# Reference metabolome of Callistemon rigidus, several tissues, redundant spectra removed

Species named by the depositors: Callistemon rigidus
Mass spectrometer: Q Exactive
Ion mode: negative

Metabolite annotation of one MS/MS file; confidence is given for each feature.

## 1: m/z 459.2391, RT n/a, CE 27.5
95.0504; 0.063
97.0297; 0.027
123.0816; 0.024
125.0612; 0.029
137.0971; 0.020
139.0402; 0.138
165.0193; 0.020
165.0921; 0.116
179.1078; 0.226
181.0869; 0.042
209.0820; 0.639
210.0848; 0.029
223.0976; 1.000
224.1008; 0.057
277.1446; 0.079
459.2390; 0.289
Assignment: Ion C26H35O7-, likely [M-H]- of C26H36O7; structure open. Likely class: Organooxygen compounds.
Fragment ions: 459.2390 = C26H35O7- (precursor); 277.1446 = C16H21O4-; 223.0976 = C12H15O4-; 209.0820 = C11H13O4-; 181.0869 = C10H13O3-; 179.1078 = C11H15O2-; 165.0921 = C10H13O2-; 139.0402 = C7H7O3-; 95.0504 = C6H7O-

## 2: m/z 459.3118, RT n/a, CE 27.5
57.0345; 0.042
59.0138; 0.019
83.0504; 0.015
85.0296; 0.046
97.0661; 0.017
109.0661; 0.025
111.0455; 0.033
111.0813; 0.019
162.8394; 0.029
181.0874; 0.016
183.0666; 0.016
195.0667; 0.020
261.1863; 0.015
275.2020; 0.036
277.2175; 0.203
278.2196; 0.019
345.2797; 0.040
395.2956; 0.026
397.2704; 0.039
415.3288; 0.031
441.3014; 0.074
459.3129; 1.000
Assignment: Composition C28H43O5-; not identified further.
Fragment ions: 459.3129 = C28H43O5- (precursor); 441.3014 = C28H41O4-; 395.2956 = C27H39O2-; 345.2797 = C23H37O2-; 277.2175 = C18H29O2-; 275.2020 = C18H27O2-; 261.1863 = C17H25O2-; 195.0667 = C10H11O4-; 183.0666 = C9H11O4-; 181.0874 = C10H13O3-; 111.0813 = C7H11O-; 111.0455 = C6H7O2-; 109.0661 = C7H9O-; 97.0661 = C6H9O-; 85.0296 = C4H5O2-; 83.0504 = C5H7O-; 59.0138 = C2H3O2-; 57.0345 = C3H5O-

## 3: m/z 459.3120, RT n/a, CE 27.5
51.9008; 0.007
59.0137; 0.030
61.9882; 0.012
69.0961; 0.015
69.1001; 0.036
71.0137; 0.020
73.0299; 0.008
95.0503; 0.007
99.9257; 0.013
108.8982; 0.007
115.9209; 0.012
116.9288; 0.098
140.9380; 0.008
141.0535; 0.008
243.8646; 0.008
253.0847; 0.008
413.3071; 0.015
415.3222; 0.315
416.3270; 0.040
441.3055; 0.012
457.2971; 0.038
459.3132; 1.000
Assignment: Composition C28H43O5-; not identified further.
Fragment ions: 459.3132 = C28H43O5- (precursor); 415.3222 = C27H43O3-; 413.3071 = C27H41O3-; 71.0137 = C3H3O2-; 59.0137 = C2H3O2-

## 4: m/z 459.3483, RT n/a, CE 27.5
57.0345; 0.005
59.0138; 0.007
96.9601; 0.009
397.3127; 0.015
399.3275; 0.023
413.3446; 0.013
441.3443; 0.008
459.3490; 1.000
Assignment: Composition C29H47O4-; not identified further.
Fragment ions: 459.3490 = C29H47O4- (precursor); 413.3446 = C28H45O2-; 399.3275 = C27H43O2-; 397.3127 = C27H41O2-; 59.0138 = C2H3O2-; 57.0345 = C3H5O-

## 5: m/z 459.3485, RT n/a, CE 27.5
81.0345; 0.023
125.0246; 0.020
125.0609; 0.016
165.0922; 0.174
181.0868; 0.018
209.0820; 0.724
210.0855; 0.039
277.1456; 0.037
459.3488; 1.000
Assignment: Tentative composition C29H47O4-.
Fragment ions: 459.3488 = C29H47O4- (precursor); 277.1456 = C16H21O4-; 209.0820 = C11H13O4-; 165.0922 = C10H13O2-

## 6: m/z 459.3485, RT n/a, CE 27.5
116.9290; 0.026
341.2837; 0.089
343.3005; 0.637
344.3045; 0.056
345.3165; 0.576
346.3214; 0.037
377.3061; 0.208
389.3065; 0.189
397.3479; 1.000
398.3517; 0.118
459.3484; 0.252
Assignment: Composition C29H47O4-; not identified further.
Fragment ions: 459.3484 = C29H47O4- (precursor); 397.3479 = C28H45O-; 389.3065 = C25H41O3-; 377.3061 = C24H41O3-; 345.3165 = C24H41O-; 343.3005 = C24H39O-

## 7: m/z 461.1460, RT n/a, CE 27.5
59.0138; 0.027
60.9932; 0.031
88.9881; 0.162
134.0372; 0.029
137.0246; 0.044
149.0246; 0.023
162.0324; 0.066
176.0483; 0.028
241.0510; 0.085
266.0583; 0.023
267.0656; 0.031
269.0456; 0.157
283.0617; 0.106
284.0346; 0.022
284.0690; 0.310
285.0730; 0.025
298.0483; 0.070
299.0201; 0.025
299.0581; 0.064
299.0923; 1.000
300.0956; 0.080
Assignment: Ion C23H25O10-, likely [M-H]- of C23H26O10; structure open.
Fragment ions: 299.0923 = C17H15O5-; 284.0690 = C16H12O5-•; 283.0617 = C16H11O5-; 269.0456 = C15H9O5-; 241.0510 = C14H9O4-; 137.0246 = C7H5O3-; 88.9881 = C2HO4-
Candidates for C23H26O10 [M-H]-, with the chance of each: Andrographidin A, COc1cc(OC2OC(CO)C(O)C(O)C2O)c2c(c1OC)OC(c1ccccc1)CC2=O (0.06); Methylnissolin-3-O-glucoside, COc1ccc2c(c1OC)OC1c3ccc(OC4OC(CO)C(O)C(O)C4O)cc3OCC21 (0.06); other (0.88)

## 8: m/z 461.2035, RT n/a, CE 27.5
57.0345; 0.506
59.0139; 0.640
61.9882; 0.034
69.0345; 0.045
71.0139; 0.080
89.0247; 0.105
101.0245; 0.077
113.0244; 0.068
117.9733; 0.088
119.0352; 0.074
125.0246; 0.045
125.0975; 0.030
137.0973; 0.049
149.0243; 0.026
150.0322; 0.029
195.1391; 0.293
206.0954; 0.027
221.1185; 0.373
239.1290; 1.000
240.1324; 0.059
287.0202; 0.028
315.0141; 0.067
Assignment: Tentative composition C21H33O11-.
Fragment ions: 239.1290 = C13H19O4-; 221.1185 = C13H17O3-; 195.1391 = C12H19O2-; 137.0973 = C9H13O-; 125.0246 = C6H5O3-; 119.0352 = C4H7O4-; 113.0244 = C5H5O3-; 101.0245 = C4H5O3-; 89.0247 = C3H5O3-; 71.0139 = C3H3O2-; 69.0345 = C4H5O-; 59.0139 = C2H3O2-; 57.0345 = C3H5O-

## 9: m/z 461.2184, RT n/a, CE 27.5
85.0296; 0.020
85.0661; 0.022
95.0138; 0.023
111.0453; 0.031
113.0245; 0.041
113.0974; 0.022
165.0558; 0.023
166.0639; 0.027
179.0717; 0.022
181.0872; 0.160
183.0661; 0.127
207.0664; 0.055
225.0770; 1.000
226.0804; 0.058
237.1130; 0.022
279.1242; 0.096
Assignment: Ion C25H33O8-, likely [M-H]- of C25H34O8; structure open.
Fragment ions: 279.1242 = C15H19O5-; 225.0770 = C11H13O5-; 207.0664 = C11H11O4-; 183.0661 = C9H11O4-; 181.0872 = C10H13O3-; 113.0245 = C5H5O3-

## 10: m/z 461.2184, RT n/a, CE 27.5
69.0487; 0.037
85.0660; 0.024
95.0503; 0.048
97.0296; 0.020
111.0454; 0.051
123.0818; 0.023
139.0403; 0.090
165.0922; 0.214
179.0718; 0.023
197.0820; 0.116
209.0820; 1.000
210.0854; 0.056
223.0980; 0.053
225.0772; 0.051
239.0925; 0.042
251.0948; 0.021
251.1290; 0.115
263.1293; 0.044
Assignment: Ion C25H33O8-, likely [M-H]- of C25H34O8; structure open.
Fragment ions: 263.1293 = C15H19O4-; 251.1290 = C14H19O4-; 239.0925 = C12H15O5-; 225.0772 = C11H13O5-; 223.0980 = C12H15O4-; 209.0820 = C11H13O4-; 197.0820 = C10H13O4-; 165.0922 = C10H13O2-; 139.0403 = C7H7O3-; 111.0454 = C6H7O2-; 95.0503 = C6H7O-

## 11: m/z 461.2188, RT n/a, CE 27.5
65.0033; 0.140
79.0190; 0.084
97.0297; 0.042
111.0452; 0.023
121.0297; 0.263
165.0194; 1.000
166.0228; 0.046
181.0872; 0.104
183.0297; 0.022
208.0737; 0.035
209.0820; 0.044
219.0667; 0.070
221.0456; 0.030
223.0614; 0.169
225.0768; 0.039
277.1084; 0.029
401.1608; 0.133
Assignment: Composition C25H33O8-; not identified further.
Fragment ions: 401.1608 = C22H25O7-; 223.0614 = C11H11O5-; 219.0667 = C12H11O4-; 209.0820 = C11H13O4-; 181.0872 = C10H13O3-; 165.0194 = C8H5O4-; 121.0297 = C7H5O2-; 97.0297 = C5H5O2-; 79.0190 = C5H3O-; 65.0033 = C4HO-

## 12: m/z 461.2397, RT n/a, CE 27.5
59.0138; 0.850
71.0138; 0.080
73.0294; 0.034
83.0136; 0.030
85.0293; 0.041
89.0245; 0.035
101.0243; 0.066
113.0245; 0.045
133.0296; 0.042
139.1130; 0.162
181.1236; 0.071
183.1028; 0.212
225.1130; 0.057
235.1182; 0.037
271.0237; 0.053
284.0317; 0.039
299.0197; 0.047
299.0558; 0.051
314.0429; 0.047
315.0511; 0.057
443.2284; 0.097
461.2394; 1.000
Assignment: Ion C22H37O10-, likely [M-H]- of C22H38O10; structure open.
Fragment ions: 461.2394 = C22H37O10- (precursor); 443.2284 = C22H35O9-; 235.1182 = C10H19O6-; 225.1130 = C12H17O4-; 183.1028 = C10H15O3-; 181.1236 = C11H17O2-; 139.1130 = C9H15O-; 133.0296 = C8H5O2-; 113.0245 = C5H5O3-; 101.0243 = C4H5O3-; 89.0245 = C3H5O3-; 85.0293 = C4H5O2-; 73.0294 = C3H5O2-; 71.0138 = C3H3O2-; 59.0138 = C2H3O2-

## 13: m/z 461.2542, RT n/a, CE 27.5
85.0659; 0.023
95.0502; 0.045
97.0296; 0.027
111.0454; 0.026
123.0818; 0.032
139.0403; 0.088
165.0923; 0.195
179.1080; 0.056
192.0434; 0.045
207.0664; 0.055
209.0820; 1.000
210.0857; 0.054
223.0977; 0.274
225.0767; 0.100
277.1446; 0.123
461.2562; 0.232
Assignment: Composition C26H37O7-; not identified further.
Fragment ions: 461.2562 = C26H37O7- (precursor); 277.1446 = C16H21O4-; 225.0767 = C11H13O5-; 223.0977 = C12H15O4-; 209.0820 = C11H13O4-; 207.0664 = C11H11O4-; 179.1080 = C11H15O2-; 165.0923 = C10H13O2-; 139.0403 = C7H7O3-; 95.0502 = C6H7O-

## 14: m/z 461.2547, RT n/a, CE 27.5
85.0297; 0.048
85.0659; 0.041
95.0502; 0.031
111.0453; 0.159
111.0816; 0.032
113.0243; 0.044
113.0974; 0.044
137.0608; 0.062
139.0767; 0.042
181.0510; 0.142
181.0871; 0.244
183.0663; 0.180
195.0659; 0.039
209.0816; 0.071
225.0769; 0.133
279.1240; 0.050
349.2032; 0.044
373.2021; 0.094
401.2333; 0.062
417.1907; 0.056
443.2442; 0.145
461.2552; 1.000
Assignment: Composition C26H37O7-; not identified further.
Fragment ions: 461.2552 = C26H37O7- (precursor); 443.2442 = C26H35O6-; 401.2333 = C24H33O5-; 373.2021 = C22H29O5-; 349.2032 = C20H29O5-; 279.1240 = C15H19O5-; 225.0769 = C11H13O5-; 209.0816 = C11H13O4-; 195.0659 = C10H11O4-; 183.0663 = C9H11O4-; 181.0871 = C10H13O3-; 181.0510 = C9H9O4-; 139.0767 = C8H11O2-; 137.0608 = C8H9O2-; 113.0974 = C7H13O-; 113.0243 = C5H5O3-; 111.0816 = C7H11O-; 111.0453 = C6H7O2-; 95.0502 = C6H7O-; 85.0659 = C5H9O-; 85.0297 = C4H5O2-

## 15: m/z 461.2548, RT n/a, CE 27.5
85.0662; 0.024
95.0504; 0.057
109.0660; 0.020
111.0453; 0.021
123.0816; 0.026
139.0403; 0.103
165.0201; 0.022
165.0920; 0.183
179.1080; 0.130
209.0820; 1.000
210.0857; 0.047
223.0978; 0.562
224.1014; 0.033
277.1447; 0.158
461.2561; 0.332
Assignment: Composition C26H37O7-; not identified further.
Fragment ions: 461.2561 = C26H37O7- (precursor); 277.1447 = C16H21O4-; 223.0978 = C12H15O4-; 209.0820 = C11H13O4-; 179.1080 = C11H15O2-; 165.0920 = C10H13O2-; 139.0403 = C7H7O3-; 95.0504 = C6H7O-

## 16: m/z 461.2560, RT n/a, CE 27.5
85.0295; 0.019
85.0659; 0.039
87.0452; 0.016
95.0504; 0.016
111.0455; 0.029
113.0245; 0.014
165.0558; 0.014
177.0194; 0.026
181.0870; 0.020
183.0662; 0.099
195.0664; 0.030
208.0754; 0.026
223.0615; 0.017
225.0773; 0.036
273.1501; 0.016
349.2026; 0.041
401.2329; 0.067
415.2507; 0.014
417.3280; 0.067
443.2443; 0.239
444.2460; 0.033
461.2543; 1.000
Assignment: Composition C26H37O7-; not identified further.
Fragment ions: 461.2543 = C26H37O7- (precursor); 443.2443 = C26H35O6-; 415.2507 = C25H35O5-; 401.2329 = C24H33O5-; 349.2026 = C20H29O5-; 273.1501 = C17H21O3-; 225.0773 = C11H13O5-; 223.0615 = C11H11O5-; 195.0664 = C10H11O4-; 183.0662 = C9H11O4-; 181.0870 = C10H13O3-; 177.0194 = C9H5O4-; 165.0558 = C9H9O3-; 113.0245 = C5H5O3-; 111.0455 = C6H7O2-; 95.0504 = C6H7O-; 87.0452 = C4H7O2-; 85.0659 = C5H9O-; 85.0295 = C4H5O2-

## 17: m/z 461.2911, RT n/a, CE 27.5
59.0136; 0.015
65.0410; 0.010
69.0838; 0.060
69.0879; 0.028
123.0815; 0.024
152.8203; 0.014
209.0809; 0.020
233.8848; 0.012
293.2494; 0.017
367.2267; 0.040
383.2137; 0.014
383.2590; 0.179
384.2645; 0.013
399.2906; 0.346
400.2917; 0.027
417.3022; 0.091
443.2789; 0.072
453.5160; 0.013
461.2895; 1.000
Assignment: Ion C27H41O6-, likely [M-H]- of C27H42O6; structure open.
Fragment ions: 461.2895 = C27H41O6- (precursor); 417.3022 = C26H41O4-; 399.2906 = C26H39O3-; 383.2590 = C25H35O3-; 293.2494 = C19H33O2-; 123.0815 = C8H11O-; 59.0136 = C2H3O2-

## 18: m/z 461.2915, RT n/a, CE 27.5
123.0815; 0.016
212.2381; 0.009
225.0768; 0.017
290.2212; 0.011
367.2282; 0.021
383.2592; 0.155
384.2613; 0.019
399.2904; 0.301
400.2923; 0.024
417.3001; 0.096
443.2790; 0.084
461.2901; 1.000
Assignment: Ion C27H41O6-, likely [M-H]- of C27H42O6; structure open.
Fragment ions: 461.2901 = C27H41O6- (precursor); 417.3001 = C26H41O4-; 399.2904 = C26H39O3-; 383.2592 = C25H35O3-; 367.2282 = C24H31O3-; 225.0768 = C11H13O5-; 123.0815 = C8H11O-

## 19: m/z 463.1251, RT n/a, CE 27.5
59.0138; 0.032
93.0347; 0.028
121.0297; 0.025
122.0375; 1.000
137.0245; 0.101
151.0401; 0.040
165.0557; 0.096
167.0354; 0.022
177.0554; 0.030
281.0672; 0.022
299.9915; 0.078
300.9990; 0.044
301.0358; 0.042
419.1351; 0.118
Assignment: Formula C22H24O11 ([M-H]-), rings plus double bonds: 11. No structure assigned.
Fragment ions: 419.1351 = C21H23O9-; 301.0358 = C15H9O7-; 165.0557 = C9H9O3-; 151.0401 = C8H7O3-; 137.0245 = C7H5O3-; 122.0375 = C7H6O2-•

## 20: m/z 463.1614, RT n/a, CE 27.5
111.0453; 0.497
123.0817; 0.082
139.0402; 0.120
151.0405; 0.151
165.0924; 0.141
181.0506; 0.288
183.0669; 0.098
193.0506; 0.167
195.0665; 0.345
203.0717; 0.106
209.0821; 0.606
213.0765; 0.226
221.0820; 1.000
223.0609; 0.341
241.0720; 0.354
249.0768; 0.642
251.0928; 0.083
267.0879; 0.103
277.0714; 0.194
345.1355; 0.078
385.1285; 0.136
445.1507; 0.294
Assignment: Ion C23H27O10-, likely [M-H]- of C23H28O10; structure open.
Fragment ions: 445.1507 = C23H25O9-; 385.1285 = C21H21O7-; 345.1355 = C19H21O6-; 277.0714 = C14H13O6-; 267.0879 = C13H15O6-; 251.0928 = C13H15O5-; 249.0768 = C13H13O5-; 241.0720 = C11H13O6-; 223.0609 = C11H11O5-; 221.0820 = C12H13O4-; 213.0765 = C10H13O5-; 209.0821 = C11H13O4-; 203.0717 = C12H11O3-; 195.0665 = C10H11O4-; 193.0506 = C10H9O4-; 183.0669 = C9H11O4-; 181.0506 = C9H9O4-; 165.0924 = C10H13O2-; 151.0405 = C8H7O3-; 139.0402 = C7H7O3-; 123.0817 = C8H11O-; 111.0453 = C6H7O2-

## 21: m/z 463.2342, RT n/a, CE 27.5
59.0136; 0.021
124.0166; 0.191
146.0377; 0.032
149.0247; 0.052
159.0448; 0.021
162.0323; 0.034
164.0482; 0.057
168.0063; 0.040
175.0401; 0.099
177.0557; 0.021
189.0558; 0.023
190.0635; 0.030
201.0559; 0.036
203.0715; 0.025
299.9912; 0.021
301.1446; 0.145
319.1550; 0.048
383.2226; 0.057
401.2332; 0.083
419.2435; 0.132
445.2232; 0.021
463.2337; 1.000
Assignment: Composition C25H35O8-; not identified further.
Fragment ions: 463.2337 = C25H35O8- (precursor); 445.2232 = C25H33O7-; 419.2435 = C24H35O6-; 401.2332 = C24H33O5-; 383.2226 = C24H31O4-; 319.1550 = C18H23O5-; 301.1446 = C18H21O4-; 203.0715 = C12H11O3-; 201.0559 = C12H9O3-; 190.0635 = C11H10O3-•; 189.0558 = C11H9O3-; 177.0557 = C10H9O3-; 175.0401 = C10H7O3-; 168.0063 = C7H4O5-•; 164.0482 = C9H8O3-•; 162.0323 = C9H6O3-•; 159.0448 = C10H7O2-; 149.0247 = C8H5O3-; 146.0377 = C9H6O2-•; 124.0166 = C6H4O3-•; 59.0136 = C2H3O2-

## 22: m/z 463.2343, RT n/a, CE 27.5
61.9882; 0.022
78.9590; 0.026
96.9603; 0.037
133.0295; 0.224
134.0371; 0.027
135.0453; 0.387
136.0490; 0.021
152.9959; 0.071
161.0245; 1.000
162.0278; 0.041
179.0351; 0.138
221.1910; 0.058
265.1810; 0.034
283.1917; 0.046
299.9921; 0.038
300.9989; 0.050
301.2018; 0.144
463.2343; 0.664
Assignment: Composition C25H35O8-; not identified further.
Fragment ions: 463.2343 = C25H35O8- (precursor); 301.2018 = C16H29O5-; 283.1917 = C16H27O4-; 221.1910 = C15H25O-; 179.0351 = C9H7O4-; 161.0245 = C9H5O3-; 135.0453 = C8H7O2-; 133.0295 = C8H5O2-

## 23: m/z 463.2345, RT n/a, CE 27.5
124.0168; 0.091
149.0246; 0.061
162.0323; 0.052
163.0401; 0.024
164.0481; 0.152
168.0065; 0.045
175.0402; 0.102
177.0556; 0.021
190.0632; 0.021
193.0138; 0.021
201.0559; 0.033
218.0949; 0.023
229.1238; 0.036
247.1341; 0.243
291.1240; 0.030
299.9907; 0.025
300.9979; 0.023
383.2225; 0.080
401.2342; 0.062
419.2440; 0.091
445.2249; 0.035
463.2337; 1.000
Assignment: Tentative composition C25H35O8-.
Fragment ions: 463.2337 = C25H35O8- (precursor); 445.2249 = C25H33O7-; 419.2440 = C24H35O6-; 401.2342 = C24H33O5-; 383.2225 = C24H31O4-; 291.1240 = C16H19O5-; 247.1341 = C15H19O3-; 229.1238 = C15H17O2-; 201.0559 = C12H9O3-; 193.0138 = C9H5O5-; 177.0556 = C10H9O3-; 175.0402 = C10H7O3-; 168.0065 = C7H4O5-•; 164.0481 = C9H8O3-•; 163.0401 = C9H7O3-; 162.0323 = C9H6O3-•; 149.0246 = C8H5O3-; 124.0168 = C6H4O3-•

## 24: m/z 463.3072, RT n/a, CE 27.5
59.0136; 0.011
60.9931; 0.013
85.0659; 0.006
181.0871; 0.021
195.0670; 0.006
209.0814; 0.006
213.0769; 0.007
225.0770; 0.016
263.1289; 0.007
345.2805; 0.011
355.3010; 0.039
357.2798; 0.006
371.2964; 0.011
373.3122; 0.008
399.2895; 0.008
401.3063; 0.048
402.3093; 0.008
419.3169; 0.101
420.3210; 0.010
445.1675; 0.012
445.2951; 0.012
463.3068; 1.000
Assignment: Ion C27H43O6-, likely [M-H]- of C27H44O6; structure open.
Fragment ions: 463.3068 = C27H43O6- (precursor); 445.2951 = C27H41O5-; 419.3169 = C26H43O4-; 401.3063 = C26H41O3-; 399.2895 = C26H39O3-; 373.3122 = C25H41O2-; 371.2964 = C25H39O2-; 357.2798 = C24H37O2-; 355.3010 = C25H39O-; 345.2805 = C23H37O2-; 263.1289 = C15H19O4-; 225.0770 = C11H13O5-; 213.0769 = C10H13O5-; 209.0814 = C11H13O4-; 195.0670 = C10H11O4-; 181.0871 = C10H13O3-; 85.0659 = C5H9O-; 60.9931 = CHO3-; 59.0136 = C2H3O2-
Candidates for C27H44O6 [M-H]-, with the chance of each: CCC1C(O)C2C3CCC(C(C)CC(C(=O)O)C(=O)O)C3(C)CCC2C2(C)CCC(O)CC12 (in silico) (0.06); CC(CCCC(C)C1CCC2C3C(O)CC4CC(O)CCC4(C(=O)O)C3CCC12C)C(=O)O (in silico) (0.04); CC(CCCC(C)C1CCC2C3C(O)CC4CC(O)CCC4(C)C3CCC12C(=O)O)C(=O)O (in silico) (0.04); other (0.86)

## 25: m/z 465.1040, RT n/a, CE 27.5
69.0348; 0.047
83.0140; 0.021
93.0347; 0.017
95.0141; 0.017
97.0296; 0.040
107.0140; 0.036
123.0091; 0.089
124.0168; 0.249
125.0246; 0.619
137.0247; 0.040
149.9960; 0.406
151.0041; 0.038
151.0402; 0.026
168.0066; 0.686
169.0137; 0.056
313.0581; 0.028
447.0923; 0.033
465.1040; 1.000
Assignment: Ion C21H21O12-, likely [M-H]- of C21H22O12; structure open.
Fragment ions: 465.1040 = C21H21O12- (precursor); 447.0923 = C21H19O11-; 313.0581 = C13H13O9-; 169.0137 = C7H5O5-; 168.0066 = C7H4O5-•; 137.0247 = C7H5O3-; 125.0246 = C6H5O3-; 124.0168 = C6H4O3-•; 97.0296 = C5H5O2-; 69.0348 = C4H5O-
